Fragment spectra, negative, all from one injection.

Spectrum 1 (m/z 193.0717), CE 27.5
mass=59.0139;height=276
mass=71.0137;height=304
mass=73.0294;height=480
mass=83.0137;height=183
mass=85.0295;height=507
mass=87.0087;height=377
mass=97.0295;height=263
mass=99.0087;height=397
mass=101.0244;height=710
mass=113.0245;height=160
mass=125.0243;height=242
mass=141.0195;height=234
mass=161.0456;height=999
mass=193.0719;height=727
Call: [M-H]- of C7H14O6. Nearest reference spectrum Quebrachitol, COC1C(O)C(O)C(O)C(O)C1O; the fit is partial, so an isomer is as likely. Class: Organic oxygen compounds / Organooxygen compounds.
Fragment ions: 59.0139 = C2H3O2- loss of C5H10O4; 71.0137 = C3H3O2- loss of C4H10O4; 73.0294 = C3H5O2- loss of C4H8O4; 83.0137 = C4H3O2- loss of C3H10O4; 85.0295 = C4H5O2- loss of C3H8O4; 87.0087 = C3H3O3- loss of C4H10O3; 97.0295 = C5H5O2- loss of C2H8O4; 99.0087 = C4H3O3- loss of C3H10O3; 101.0244 = C4H5O3- loss of C3H8O3; 113.0245 = C5H5O3- loss of C2H8O3; 125.0243 = C6H5O3- loss of CH8O3; 141.0195 = C6H5O4- loss of CH8O2; 161.0456 = C6H9O5- loss of CH4O; 193.0719 = C7H13O6- precursor

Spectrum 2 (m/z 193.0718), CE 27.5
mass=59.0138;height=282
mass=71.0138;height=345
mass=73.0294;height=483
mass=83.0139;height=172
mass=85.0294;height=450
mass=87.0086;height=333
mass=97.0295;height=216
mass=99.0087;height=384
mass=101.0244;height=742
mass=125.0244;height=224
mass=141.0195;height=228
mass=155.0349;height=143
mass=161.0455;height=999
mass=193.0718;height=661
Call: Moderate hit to Quebrachitol, COC1C(O)C(O)C(O)C(O)C1O; C7H14O6 as [M-H]-. The formula is firmer than the structure. (Organooxygen compounds).
Fragment ions: 59.0138 = C2H3O2- loss of C5H10O4; 71.0138 = C3H3O2- loss of C4H10O4; 73.0294 = C3H5O2- loss of C4H8O4; 83.0139 = C4H3O2- loss of C3H10O4; 85.0294 = C4H5O2- loss of C3H8O4; 87.0086 = C3H3O3- loss of C4H10O3; 97.0295 = C5H5O2- loss of C2H8O4; 99.0087 = C4H3O3- loss of C3H10O3; 101.0244 = C4H5O3- loss of C3H8O3; 125.0244 = C6H5O3- loss of CH8O3; 141.0195 = C6H5O4- loss of CH8O2; 161.0455 = C6H9O5- loss of CH4O; 193.0718 = C7H13O6- precursor

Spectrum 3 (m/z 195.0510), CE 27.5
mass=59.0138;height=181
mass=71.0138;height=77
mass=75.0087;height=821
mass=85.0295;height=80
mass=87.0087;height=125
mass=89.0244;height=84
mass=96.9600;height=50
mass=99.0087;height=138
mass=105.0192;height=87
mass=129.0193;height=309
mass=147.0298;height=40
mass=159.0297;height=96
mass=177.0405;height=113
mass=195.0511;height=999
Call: Level 3: C6H12O7 | [M-H]- | Gluconic acid or isomer | O=C(O)C(O)C(O)C(O)C(O)CO No standard was run, so an isomer is possible. Compound class: Organic oxygen compounds > Organooxygen compounds.
Fragment ions: 59.0138 = C2H3O2- loss of C4H8O5; 71.0138 = C3H3O2- loss of C3H8O5; 75.0087 = C2H3O3- loss of C4H8O4; 85.0295 = C4H5O2- loss of C2H6O5; 87.0087 = C3H3O3- loss of C3H8O4; 89.0244 = C3H5O3- loss of C3H6O4; 99.0087 = C4H3O3- loss of C2H8O4; 129.0193 = C5H5O4- loss of CH6O3; 159.0297 = C6H7O5- loss of 2 H2O; 177.0405 = C6H9O6- loss of H2O; 195.0511 = C6H11O7- precursor

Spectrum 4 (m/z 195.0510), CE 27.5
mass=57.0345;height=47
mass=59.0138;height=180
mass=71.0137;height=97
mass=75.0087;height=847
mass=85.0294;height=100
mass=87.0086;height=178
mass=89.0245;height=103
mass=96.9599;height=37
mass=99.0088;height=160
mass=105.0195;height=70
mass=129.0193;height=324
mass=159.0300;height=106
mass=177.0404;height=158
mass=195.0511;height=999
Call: [M-H]- of C6H12O7. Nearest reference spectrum Gluconic acid, O=C(O)C(O)C(O)C(O)C(O)CO; the fit is partial, so an isomer is as likely. Class: Organic oxygen compounds > Organooxygen compounds.
Fragment ions: 57.0345 = C3H5O- loss of C3H6O6; 59.0138 = C2H3O2- loss of C4H8O5; 71.0137 = C3H3O2- loss of C3H8O5; 75.0087 = C2H3O3- loss of C4H8O4; 85.0294 = C4H5O2- loss of C2H6O5; 87.0086 = C3H3O3- loss of C3H8O4; 89.0245 = C3H5O3- loss of C3H6O4; 99.0088 = C4H3O3- loss of C2H8O4; 129.0193 = C5H5O4- loss of CH6O3; 159.0300 = C6H7O5- loss of 2 H2O; 177.0404 = C6H9O6- loss of H2O; 195.0511 = C6H11O7- precursor

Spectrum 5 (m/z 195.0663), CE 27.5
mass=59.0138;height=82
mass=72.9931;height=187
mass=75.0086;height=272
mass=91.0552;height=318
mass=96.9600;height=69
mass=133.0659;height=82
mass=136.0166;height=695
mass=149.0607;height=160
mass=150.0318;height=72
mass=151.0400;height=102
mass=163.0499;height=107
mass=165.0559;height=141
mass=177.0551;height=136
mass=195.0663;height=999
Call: Ion formula C10H11O4-; adduct and structure open. Confidence 1.00.
Fragment ions: 59.0138 = C2H3O2- loss of C8H8O2; 72.9931 = C2HO3- loss of C8H10O; 75.0086 = C2H3O3- loss of C8H8O; 91.0552 = C7H7- loss of C3H4O4; 133.0659 = C9H9O- loss of CH2O3; 136.0166 = C7H4O3-•; 149.0607 = C9H9O2- loss of CH2O2; 150.0318 = C8H6O3-•; 151.0400 = C8H7O3- loss of C2H4O; 165.0559 = C9H9O3- loss of CH2O; 177.0551 = C10H9O3- loss of H2O; 195.0663 = C10H11O4- precursor

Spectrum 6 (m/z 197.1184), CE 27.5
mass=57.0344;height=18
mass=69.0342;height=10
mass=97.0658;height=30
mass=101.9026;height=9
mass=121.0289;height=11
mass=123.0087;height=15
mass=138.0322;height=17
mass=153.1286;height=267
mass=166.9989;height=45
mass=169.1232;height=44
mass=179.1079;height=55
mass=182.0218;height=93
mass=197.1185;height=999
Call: Ion formula C11H17O3-; adduct and structure open. Confidence 1.00.
Fragment ions: 57.0344 = C3H5O- loss of C8H12O2; 97.0658 = C6H9O- loss of C5H8O2; 153.1286 = C10H17O- loss of CO2; 169.1232 = C10H17O2- loss of CO; 179.1079 = C11H15O2- loss of H2O; 197.1185 = C11H17O3- precursor

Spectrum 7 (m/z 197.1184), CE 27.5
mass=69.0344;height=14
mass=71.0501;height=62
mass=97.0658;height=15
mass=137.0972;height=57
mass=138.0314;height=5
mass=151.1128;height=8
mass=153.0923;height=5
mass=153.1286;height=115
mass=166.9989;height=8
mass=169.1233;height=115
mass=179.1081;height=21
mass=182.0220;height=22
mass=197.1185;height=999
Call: Ion formula C11H17O3-; adduct and structure open. Confidence 1.00.
Fragment ions: 69.0344 = C4H5O- loss of C7H12O2; 71.0501 = C4H7O- loss of C7H10O2; 97.0658 = C6H9O- loss of C5H8O2; 137.0972 = C9H13O- loss of C2H4O2; 151.1128 = C10H15O- loss of CH2O2; 153.0923 = C9H13O2- loss of C2H4O; 153.1286 = C10H17O- loss of CO2; 169.1233 = C10H17O2- loss of CO; 179.1081 = C11H15O2- loss of H2O; 197.1185 = C11H17O3- precursor

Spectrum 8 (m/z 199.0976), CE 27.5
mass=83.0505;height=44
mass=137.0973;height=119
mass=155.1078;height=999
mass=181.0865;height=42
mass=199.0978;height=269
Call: C10H15O4-; most likely C10H16O4 as [M-H]-. No structure assigned. Confidence 1.00.
Fragment ions: 83.0505 = C5H7O- loss of C5H8O3; 137.0973 = C9H13O- loss of CH2O3; 155.1078 = C9H15O2- loss of CO2; 181.0865 = C10H13O3- loss of H2O; 199.0978 = C10H15O4- precursor
Possible structures for C10H16O4 [M-H]- (probability): 2,7-dimethyloct-4-enedioic acid, CC(CC=CCC(C)C(=O)O)C(=O)O: 0.11; 2,6R-Dimethyl-2E-octen-1,8-dioic acid, CC(=CCCC(C)CC(=O)O)C(=O)O: 0.07; other: 0.82

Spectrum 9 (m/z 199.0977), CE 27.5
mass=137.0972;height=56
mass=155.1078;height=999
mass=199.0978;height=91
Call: C10H15O4-; most likely C10H16O4 as [M-H]-. No structure assigned. Confidence 1.00.
Fragment ions: 137.0972 = C9H13O- loss of CH2O3; 155.1078 = C9H15O2- loss of CO2; 199.0978 = C10H15O4- precursor
Possible structures for C10H16O4 [M-H]- (probability): 2,7-dimethyloct-4-enedioic acid, CC(CC=CCC(C)C(=O)O)C(=O)O: 0.11; 2,6R-Dimethyl-2E-octen-1,8-dioic acid, CC(=CCCC(C)CC(=O)O)C(=O)O: 0.07; other: 0.82

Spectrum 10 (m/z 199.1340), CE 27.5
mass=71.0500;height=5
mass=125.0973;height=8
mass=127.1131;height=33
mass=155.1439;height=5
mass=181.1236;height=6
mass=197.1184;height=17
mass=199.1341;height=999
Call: Ion formula C11H19O3-; adduct and structure open. Confidence 1.00.
Fragment ions: 71.0500 = C4H7O- loss of C7H12O2; 125.0973 = C8H13O- loss of C3H6O2; 127.1131 = C8H15O- loss of C3H4O2; 155.1439 = C10H19O- loss of CO2; 181.1236 = C11H17O2- loss of H2O; 199.1341 = C11H19O3- precursor

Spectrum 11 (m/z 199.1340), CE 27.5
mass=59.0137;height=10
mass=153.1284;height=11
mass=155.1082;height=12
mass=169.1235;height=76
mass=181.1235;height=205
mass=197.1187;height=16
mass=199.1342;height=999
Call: Ion formula C11H19O3-; adduct and structure open. Confidence 1.00.
Fragment ions: 59.0137 = C2H3O2- loss of C9H16O; 153.1284 = C10H17O- loss of CH2O2; 155.1082 = C9H15O2- loss of C2H4O; 169.1235 = C10H17O2- loss of CH2O; 181.1235 = C11H17O2- loss of H2O; 199.1342 = C11H19O3- precursor

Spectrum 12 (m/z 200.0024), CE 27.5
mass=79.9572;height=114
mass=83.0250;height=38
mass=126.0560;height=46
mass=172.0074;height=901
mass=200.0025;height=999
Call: C7H6NO4S-; most likely C7H7NO4S as [M-H]-. No structure assigned. Confidence 0.95.
Fragment ions: 172.0074 = C6H6NO3S- loss of CO; 200.0025 = C7H6NO4S- precursor
Possible structures for C7H7NO4S [M-H]- (probability): 2-amino-3-formylbenzenesulfonic acid, Nc1c(C=O)cccc1S(=O)(=O)O: 0.11; 1,3-benzodioxole-5-sulfonamide, NS(=O)(=O)c1ccc2c(c1)OCO2: 0.04; other: 0.85

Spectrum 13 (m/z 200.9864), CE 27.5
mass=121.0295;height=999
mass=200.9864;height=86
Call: C7H5O5S-; most likely C7H6O5S as [M-H]-. No structure assigned. Confidence 1.00.
Fragment ions: 121.0295 = C7H5O2- loss of SO3; 200.9864 = C7H5O5S- precursor
Possible structures for C7H6O5S [M-H]- (probability): benzoic acid sulfate, O=C(OS(=O)(=O)O)c1ccccc1: 0.13; O=Cc1cccc(OS(=O)(=O)O)c1: 0.04; other: 0.83

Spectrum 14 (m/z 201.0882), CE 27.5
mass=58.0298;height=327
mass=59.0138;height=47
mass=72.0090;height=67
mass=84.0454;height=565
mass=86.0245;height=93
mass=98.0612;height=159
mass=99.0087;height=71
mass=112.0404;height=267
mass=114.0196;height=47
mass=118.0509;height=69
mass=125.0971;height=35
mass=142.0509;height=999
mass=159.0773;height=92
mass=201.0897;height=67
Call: Ion formula C8H13N2O4-; adduct and structure open. Likely class: Carboxylic acids and derivatives. Confidence 0.99.
Fragment ions: 58.0298 = C2H4NO- loss of C6H9NO3; 59.0138 = C2H3O2- loss of C6H10N2O2; 72.0090 = C2H2NO2- loss of C6H11NO2; 84.0454 = C4H6NO- loss of C4H7NO3; 86.0245 = C3H4NO2- loss of C5H9NO2; 98.0612 = C5H8NO- loss of C3H5NO3; 99.0087 = C4H3O3- loss of C4H10N2O; 112.0404 = C5H6NO2- loss of C3H7NO2; 114.0196 = C4H4NO3- loss of C4H9NO; 118.0509 = C4H8NO3- loss of C4H5NO; 142.0509 = C6H8NO3- loss of C2H5NO; 159.0773 = C6H11N2O3- loss of C2H2O; 201.0897 = C8H13N2O4- precursor

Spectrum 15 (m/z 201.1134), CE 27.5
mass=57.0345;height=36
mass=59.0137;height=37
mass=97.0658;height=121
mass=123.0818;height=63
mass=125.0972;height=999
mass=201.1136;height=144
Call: Ion formula C10H17O4-; adduct and structure open. Confidence 1.00.
Fragment ions: 97.0658 = C6H9O- loss of C4H8O3; 123.0818 = C8H11O- loss of C2H6O3; 125.0972 = C8H13O- loss of C2H4O3; 201.1136 = C10H17O4- precursor

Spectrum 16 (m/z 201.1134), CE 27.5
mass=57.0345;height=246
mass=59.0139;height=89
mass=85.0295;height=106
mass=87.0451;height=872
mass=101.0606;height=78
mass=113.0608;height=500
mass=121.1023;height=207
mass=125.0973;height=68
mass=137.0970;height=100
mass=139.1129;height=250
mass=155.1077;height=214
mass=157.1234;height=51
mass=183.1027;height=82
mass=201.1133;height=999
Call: Ion formula C10H17O4-; adduct and structure open. Likely class: Fatty Acyls. Confidence 1.00.
Fragment ions: 57.0345 = C3H5O- loss of C7H12O3; 59.0139 = C2H3O2- loss of C8H14O2; 85.0295 = C4H5O2- loss of C6H12O2; 87.0451 = C4H7O2- loss of C6H10O2; 101.0606 = C5H9O2- loss of C5H8O2; 113.0608 = C6H9O2- loss of C4H8O2; 121.1023 = C9H13- loss of CH4O4; 125.0973 = C8H13O- loss of C2H4O3; 137.0970 = C9H13O- loss of CH2O2 + H2O; 139.1129 = C9H15O- loss of CH2O3; 155.1077 = C9H15O2- loss of CH2O2; 157.1234 = C9H17O2- loss of CO2; 183.1027 = C10H15O3- loss of H2O; 201.1133 = C10H17O4- precursor

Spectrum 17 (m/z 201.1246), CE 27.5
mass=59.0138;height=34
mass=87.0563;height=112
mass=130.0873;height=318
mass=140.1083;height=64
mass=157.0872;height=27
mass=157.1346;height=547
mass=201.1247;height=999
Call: Putatively Ala-Leu (C9H18N2O3, [M-H]-): C(C(C)C)C(N=C(O)C(C)N)C(=O)O The spectrum does not separate it from Ala-Ile (CCC(C)C(N=C(O)C(C)N)C(=O)O). Compound class: Organic acids and derivatives > Carboxylic acids and derivatives.
Fragment ions: 87.0563 = C3H7N2O- loss of C6H10O2; 130.0873 = C6H12NO2- loss of C3H5NO; 140.1083 = C8H14NO- loss of CH3NO2; 157.1346 = C8H17N2O- loss of CO2; 201.1247 = C9H17N2O3- precursor

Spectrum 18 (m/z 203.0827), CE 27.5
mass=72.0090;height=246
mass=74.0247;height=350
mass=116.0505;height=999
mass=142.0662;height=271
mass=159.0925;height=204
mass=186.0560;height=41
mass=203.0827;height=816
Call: [M-H]-, C11H12N2O2, NC(Cc1c[nH]c2ccccc12)C(=O)O, Tryptophan [level 2]. Compound class: Indoles and derivatives.
Fragment ions: 72.0090 = C2H2NO2- loss of C9H9N; 74.0247 = C2H4NO2- glycinate; 116.0505 = C8H6N- from *c1c[nH]c2ccccc12; 142.0662 = C10H8N- loss of CH3NO2; 159.0925 = C10H11N2- loss of CO2; 186.0560 = C11H8NO2- loss of NH3; 203.0827 = C11H11N2O2- precursor

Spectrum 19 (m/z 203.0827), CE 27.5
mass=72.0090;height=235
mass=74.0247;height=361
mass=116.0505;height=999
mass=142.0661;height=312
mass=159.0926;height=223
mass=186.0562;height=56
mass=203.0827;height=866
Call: [M-H]-, C11H12N2O2, NC(Cc1c[nH]c2ccccc12)C(=O)O, Tryptophan [level 2]. Compound class: Organoheterocyclic compounds / Indoles and derivatives.
Fragment ions: 72.0090 = C2H2NO2- loss of C9H9N; 74.0247 = C2H4NO2- glycinate; 116.0505 = C8H6N- from *c1c[nH]c2ccccc12; 142.0661 = C10H8N- loss of CH3NO2; 159.0926 = C10H11N2- loss of CO2; 186.0562 = C11H8NO2- loss of NH3; 203.0827 = C11H11N2O2- precursor

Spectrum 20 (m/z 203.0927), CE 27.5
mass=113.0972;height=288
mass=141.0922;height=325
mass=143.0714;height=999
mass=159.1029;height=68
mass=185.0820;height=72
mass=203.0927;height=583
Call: Ion formula C9H15O5-; adduct and structure open. Confidence 1.00.
Fragment ions: 113.0972 = C7H13O- loss of C2H2O4; 141.0922 = C8H13O2- loss of CH2O3; 143.0714 = C7H11O3- loss of C2H4O2; 159.1029 = C8H15O3- loss of CO2; 185.0820 = C9H13O4- loss of H2O; 203.0927 = C9H15O5- precursor

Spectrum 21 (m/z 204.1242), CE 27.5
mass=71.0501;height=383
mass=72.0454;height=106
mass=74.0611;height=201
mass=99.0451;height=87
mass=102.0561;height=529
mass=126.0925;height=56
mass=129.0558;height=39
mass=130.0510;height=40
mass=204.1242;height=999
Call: C9H18NO4-; most likely C9H19NO4 as [M-H]-. No structure assigned. Confidence 0.99.
Fragment ions: 71.0501 = C4H7O- loss of C5H11NO3; 72.0454 = C3H6NO- loss of C6H12O3; 74.0611 = C3H8NO- loss of C6H10O3; 99.0451 = C5H7O2- loss of C4H11NO2; 102.0561 = C4H8NO2- loss of C5H10O2; 126.0925 = C7H12NO- loss of C2H6O3; 129.0558 = C6H9O3- loss of C3H9NO; 130.0510 = C5H8NO3- loss of C4H10O; 204.1242 = C9H18NO4- precursor
Possible structures for C9H19NO4 [M-H]- (probability): Dexpanthenol, CC(C)(CO)C(O)C(=O)NCCCO: 0.30; 2,4-dihydroxy-2-(3-hydroxypropylamino)-3,3-dimethylbutanal, CC(C)(CO)C(O)(C=O)NCCCO: 0.10; 2,4-dihydroxy-N-(3-hydroxypropyl)-2,3-dimethylbutanamide, CC(CO)C(C)(O)C(=O)NCCCO: 0.09; other: 0.51

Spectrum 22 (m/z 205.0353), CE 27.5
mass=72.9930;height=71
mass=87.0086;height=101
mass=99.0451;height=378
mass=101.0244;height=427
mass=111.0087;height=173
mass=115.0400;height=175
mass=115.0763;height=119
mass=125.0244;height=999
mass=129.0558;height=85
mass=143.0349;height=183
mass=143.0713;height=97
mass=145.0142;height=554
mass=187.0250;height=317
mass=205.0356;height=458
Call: Ion formula C7H9O7-; adduct and structure open. Likely class: Carboxylic acids and derivatives. Confidence 1.00.
Fragment ions: 72.9930 = C2HO3- loss of C5H8O4; 87.0086 = C3H3O3- loss of C4H6O4; 99.0451 = C5H7O2- loss of C2H2O5; 101.0244 = C4H5O3- loss of C3H4O4; 111.0087 = C5H3O3- loss of C2H6O4; 115.0400 = C5H7O3- loss of C2H2O4; 125.0244 = C6H5O3- loss of CH4O4; 143.0349 = C6H7O4- loss of CH2O3; 145.0142 = C5H5O5- loss of C2H4O2; 187.0250 = C7H7O6- loss of H2O; 205.0356 = C7H9O7- precursor

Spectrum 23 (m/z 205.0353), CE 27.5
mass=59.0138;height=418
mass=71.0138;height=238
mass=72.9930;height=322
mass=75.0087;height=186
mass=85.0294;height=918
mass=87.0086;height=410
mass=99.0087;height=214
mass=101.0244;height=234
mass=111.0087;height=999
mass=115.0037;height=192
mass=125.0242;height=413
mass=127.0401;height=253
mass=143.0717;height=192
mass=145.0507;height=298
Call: Ion formula C7H9O7-; adduct and structure open. Confidence 1.00.
Fragment ions: 59.0138 = C2H3O2- loss of C5H6O5; 71.0138 = C3H3O2- loss of C4H6O5; 72.9930 = C2HO3- loss of C5H8O4; 75.0087 = C2H3O3- loss of C5H6O4; 85.0294 = C4H5O2- loss of C3H4O5; 87.0086 = C3H3O3- loss of C4H6O4; 99.0087 = C4H3O3- loss of C3H6O4; 101.0244 = C4H5O3- loss of C3H4O4; 111.0087 = C5H3O3- loss of C2H6O4; 115.0037 = C4H3O4- loss of C3H6O3; 125.0242 = C6H5O3- loss of CH4O4; 127.0401 = C6H7O3- loss of CH2O4

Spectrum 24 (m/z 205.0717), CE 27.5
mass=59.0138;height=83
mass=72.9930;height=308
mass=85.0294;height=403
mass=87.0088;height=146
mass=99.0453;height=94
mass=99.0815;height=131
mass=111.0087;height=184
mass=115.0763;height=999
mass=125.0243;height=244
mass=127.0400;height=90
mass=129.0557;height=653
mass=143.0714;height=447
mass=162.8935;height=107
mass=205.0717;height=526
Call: C8H13O6-; most likely C8H14O6 as [M-H]-. No structure assigned. Confidence 0.94.
Fragment ions: 59.0138 = C2H3O2- loss of C6H10O4; 72.9930 = C2HO3- loss of C6H12O3; 85.0294 = C4H5O2- loss of C4H8O4; 87.0088 = C3H3O3- loss of C5H10O3; 99.0453 = C5H7O2- loss of C3H6O4; 99.0815 = C6H11O- loss of C2H2O5; 111.0087 = C5H3O3- loss of C3H10O3; 115.0763 = C6H11O2- loss of C2H2O4; 125.0243 = C6H5O3- loss of C2H8O3; 127.0400 = C6H7O3- loss of C2H6O3; 129.0557 = C6H9O3- loss of C2H4O3; 143.0714 = C7H11O3- loss of CH2O3; 205.0717 = C8H13O6- precursor

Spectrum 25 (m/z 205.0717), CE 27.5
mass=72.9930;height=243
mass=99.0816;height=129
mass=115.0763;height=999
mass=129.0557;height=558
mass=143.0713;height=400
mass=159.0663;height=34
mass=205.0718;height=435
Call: C8H13O6-; most likely C8H14O6 as [M-H]-. No structure assigned. Confidence 0.99.
Fragment ions: 72.9930 = C2HO3- loss of C6H12O3; 99.0816 = C6H11O- loss of C2H2O5; 115.0763 = C6H11O2- loss of C2H2O4; 129.0557 = C6H9O3- loss of C2H4O3; 143.0713 = C7H11O3- loss of CH2O3; 205.0718 = C8H13O6- precursor

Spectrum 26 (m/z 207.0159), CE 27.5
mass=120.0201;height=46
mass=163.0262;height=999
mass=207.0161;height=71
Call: C7H3N4O4-; most likely C7H4N4O4 as [M-H]-. No structure assigned. Confidence 0.97.

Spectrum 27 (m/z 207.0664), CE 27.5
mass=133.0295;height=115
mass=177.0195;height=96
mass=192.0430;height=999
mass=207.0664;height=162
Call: Ion formula C11H11O4-; adduct and structure open. Likely class: Cinnamic acids and derivatives. Confidence 1.00.
Fragment ions: 133.0295 = C8H5O2- loss of C3H6O2; 177.0195 = C9H5O4- loss of C2H6; 192.0430 = C10H8O4-•; 207.0664 = C11H11O4- precursor

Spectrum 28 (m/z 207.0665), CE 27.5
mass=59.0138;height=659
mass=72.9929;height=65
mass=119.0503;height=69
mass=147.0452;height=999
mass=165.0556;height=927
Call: Ion formula C11H11O4-; adduct and structure open. Confidence 1.00.
Fragment ions: 59.0138 = C2H3O2- loss of C9H8O2; 72.9929 = C2HO3- loss of C9H10O; 119.0503 = C8H7O- loss of C3H4O3; 147.0452 = C9H7O2- loss of C2H4O2; 165.0556 = C9H9O3- loss of C2H2O

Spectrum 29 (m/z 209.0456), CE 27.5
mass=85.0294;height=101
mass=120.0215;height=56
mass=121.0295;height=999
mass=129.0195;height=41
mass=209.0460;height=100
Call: C10H9O5-; most likely C10H10O5 as [M-H]-. No structure assigned. Likely class: Benzene and substituted derivatives. Confidence 0.98.
Fragment ions: 85.0294 = C4H5O2- loss of C6H4O3; 121.0295 = C7H5O2- loss of C3H4O3; 129.0195 = C5H5O4- loss of C5H4O; 209.0460 = C10H9O5- precursor
Possible structures for C10H10O5 [M-H]- (probability): 4-[(2-hydroxyethoxy)carbonyl]benzoic acid, O=C(O)c1ccc(C(=O)OCCO)cc1: 0.51; other: 0.49

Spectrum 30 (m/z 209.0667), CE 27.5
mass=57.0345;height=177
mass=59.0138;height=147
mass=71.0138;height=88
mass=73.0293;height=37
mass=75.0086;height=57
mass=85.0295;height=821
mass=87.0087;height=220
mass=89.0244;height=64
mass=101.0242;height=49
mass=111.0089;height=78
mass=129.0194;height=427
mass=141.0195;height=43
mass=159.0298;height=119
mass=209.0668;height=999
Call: C7H13O7-; most likely C7H14O7 as [M-H]-. No structure assigned. Confidence 0.99.
Fragment ions: 57.0345 = C3H5O- loss of C4H8O6; 59.0138 = C2H3O2- loss of C5H10O5; 71.0138 = C3H3O2- loss of C4H10O5; 73.0293 = C3H5O2- loss of C4H8O5; 75.0086 = C2H3O3- loss of C5H10O4; 85.0295 = C4H5O2- loss of C3H8O5; 87.0087 = C3H3O3- loss of C4H10O4; 89.0244 = C3H5O3- loss of C4H8O4; 101.0242 = C4H5O3- loss of C3H8O4; 111.0089 = C5H3O3- loss of C2H10O4; 129.0194 = C5H5O4- loss of C2H8O3; 141.0195 = C6H5O4- loss of CH8O3; 159.0298 = C6H7O5- loss of CH6O2; 209.0668 = C7H13O7- precursor
Possible structures for C7H14O7 [M-H]- (probability): 2,4,5,6-tetrahydroxy-3-methoxyhexanoic acid, COC(C(O)C(=O)O)C(O)C(O)CO (in silico): 0.12; COC(CO)C(O)C(O)C(O)C(=O)O (in silico): 0.03; other: 0.85

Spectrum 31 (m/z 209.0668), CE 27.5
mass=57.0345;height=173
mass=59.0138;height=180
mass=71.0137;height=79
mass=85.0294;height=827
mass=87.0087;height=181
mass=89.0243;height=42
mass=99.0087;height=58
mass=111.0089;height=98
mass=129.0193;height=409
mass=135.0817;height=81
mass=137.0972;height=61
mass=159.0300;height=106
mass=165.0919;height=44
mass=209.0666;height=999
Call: C7H13O7-; most likely C7H14O7 as [M-H]-. No structure assigned. Confidence 0.99.
Fragment ions: 57.0345 = C3H5O- loss of C4H8O6; 59.0138 = C2H3O2- loss of C5H10O5; 71.0137 = C3H3O2- loss of C4H10O5; 85.0294 = C4H5O2- loss of C3H8O5; 87.0087 = C3H3O3- loss of C4H10O4; 89.0243 = C3H5O3- loss of C4H8O4; 99.0087 = C4H3O3- loss of C3H10O4; 111.0089 = C5H3O3- loss of C2H10O4; 129.0193 = C5H5O4- loss of C2H8O3; 159.0300 = C6H7O5- loss of CH6O2; 209.0666 = C7H13O7- precursor
Possible structures for C7H14O7 [M-H]- (probability): 2,4,5,6-tetrahydroxy-3-methoxyhexanoic acid, COC(C(O)C(=O)O)C(O)C(O)CO (in silico): 0.12; COC(CO)C(O)C(O)C(O)C(=O)O (in silico): 0.03; other: 0.85

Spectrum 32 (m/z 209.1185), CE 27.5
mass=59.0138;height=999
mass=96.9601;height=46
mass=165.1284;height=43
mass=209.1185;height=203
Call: [M-H]-, C12H18O3, C1(CC(=O)O)CCC(=O)C1CC=CCC, Jasmonic acid [level 2]. Compound class: Lipids and lipid-like molecules / Fatty Acyls.
Fragment ions: 59.0138 = C2H3O2- acetate or sugar cross-ring ion; 165.1284 = C11H17O- loss of CO2; 209.1185 = C12H17O3- precursor

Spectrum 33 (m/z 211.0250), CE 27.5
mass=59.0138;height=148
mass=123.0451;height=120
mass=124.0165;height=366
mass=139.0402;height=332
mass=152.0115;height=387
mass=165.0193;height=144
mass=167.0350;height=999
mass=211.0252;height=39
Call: Ion formula C9H7O6-; adduct and structure open. Confidence 1.00.
Fragment ions: 59.0138 = C2H3O2- loss of C7H4O4; 123.0451 = C7H7O2- loss of C2O4; 124.0165 = C6H4O3-•; 139.0402 = C7H7O3- loss of C2O3; 152.0115 = C7H4O4-•; 165.0193 = C8H5O4- loss of CH2O2; 167.0350 = C8H7O4- loss of CO2; 211.0252 = C9H7O6- precursor

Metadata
Source given for the study: Astragalus membranaceus
Mass spectrometer: Q Exactive
Study: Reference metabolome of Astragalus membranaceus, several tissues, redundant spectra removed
